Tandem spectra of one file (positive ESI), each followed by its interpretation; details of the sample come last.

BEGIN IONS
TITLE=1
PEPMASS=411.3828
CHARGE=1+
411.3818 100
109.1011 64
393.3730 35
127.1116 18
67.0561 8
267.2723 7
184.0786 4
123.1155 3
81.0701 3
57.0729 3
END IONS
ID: Ion formula C26H51O3+; adduct and structure open. Likely class: Fatty Acyls. Confidence 1.00. tR 4.6 min.
Peak formulas, by exact mass: 81.0701 C6H9+; 109.1011 C8H13+; 123.1155 C9H15+; 127.1116 C8H15O+; 393.3730 C26H49O2+; 411.3818 precursor

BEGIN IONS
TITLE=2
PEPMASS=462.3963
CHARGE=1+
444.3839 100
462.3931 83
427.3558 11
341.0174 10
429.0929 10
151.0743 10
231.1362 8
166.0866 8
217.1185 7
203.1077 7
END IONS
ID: Tentative composition C29H52NO3+. Confidence 0.67. tR 4.4 min.
Peak formulas, by exact mass: 151.0743 C9H11O2+; 166.0866 C9H12NO2+; 203.1077 C13H15O2+; 231.1362 C15H19O2+; 427.3558 C29H47O2+; 444.3839 C29H50NO2+; 462.3931 precursor

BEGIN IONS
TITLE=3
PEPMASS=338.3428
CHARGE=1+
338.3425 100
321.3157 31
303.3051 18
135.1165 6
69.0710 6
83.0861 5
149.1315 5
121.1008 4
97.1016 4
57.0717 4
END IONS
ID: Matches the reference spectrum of FA 22:1 amide: C22H43NO, ion [M+H]+. tR 4.5 min.
Peak formulas, by exact mass: 69.0710 C5H9+; 83.0861 C6H11+; 97.1016 C7H13+; 121.1008 C9H13+; 135.1165 C10H15+; 149.1315 C11H17+; 303.3051 C22H39+; 321.3157 C22H41O+; 338.3425 precursor

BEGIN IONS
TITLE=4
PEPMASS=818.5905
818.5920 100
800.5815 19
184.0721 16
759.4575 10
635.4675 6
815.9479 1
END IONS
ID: No annotation. tR 4.3 min.

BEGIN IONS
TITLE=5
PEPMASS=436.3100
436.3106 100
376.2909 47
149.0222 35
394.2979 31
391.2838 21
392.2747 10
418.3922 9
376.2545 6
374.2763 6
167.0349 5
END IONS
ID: Not annotated. tR 4.6 min.

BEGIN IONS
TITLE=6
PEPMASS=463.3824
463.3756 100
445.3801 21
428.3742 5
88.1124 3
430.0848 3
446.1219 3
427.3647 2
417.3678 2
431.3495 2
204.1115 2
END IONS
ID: No confident match or formula. tR 4.4 min.

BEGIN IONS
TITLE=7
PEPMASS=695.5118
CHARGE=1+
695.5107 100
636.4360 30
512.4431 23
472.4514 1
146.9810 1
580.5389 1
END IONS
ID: Ion C37H73N2NaO6P+, likely [M+Na]+ of C37H73N2O6P; structure open. Confidence 0.99. tR 4.5 min.
Peak formulas, by exact mass: 636.4360 C34H64NNaO6P+; 695.5107 precursor

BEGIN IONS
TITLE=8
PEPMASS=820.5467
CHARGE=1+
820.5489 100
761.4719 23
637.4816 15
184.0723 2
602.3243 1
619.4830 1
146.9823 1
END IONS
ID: Ion C44H80NNaO9P+, likely [M+Na]+ of C44H80NO9P; structure open. Confidence 0.92. tR 4.6 min.
Peak formulas, by exact mass: 761.4719 C41H71NaO9P+; 820.5489 precursor

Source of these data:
Run type: pooled QC
Method: QTOF positive mode
Study: Metabolomics Workbench ST000685 - GNPS - Lipidomics analysis for human liver cell lines
Keywords: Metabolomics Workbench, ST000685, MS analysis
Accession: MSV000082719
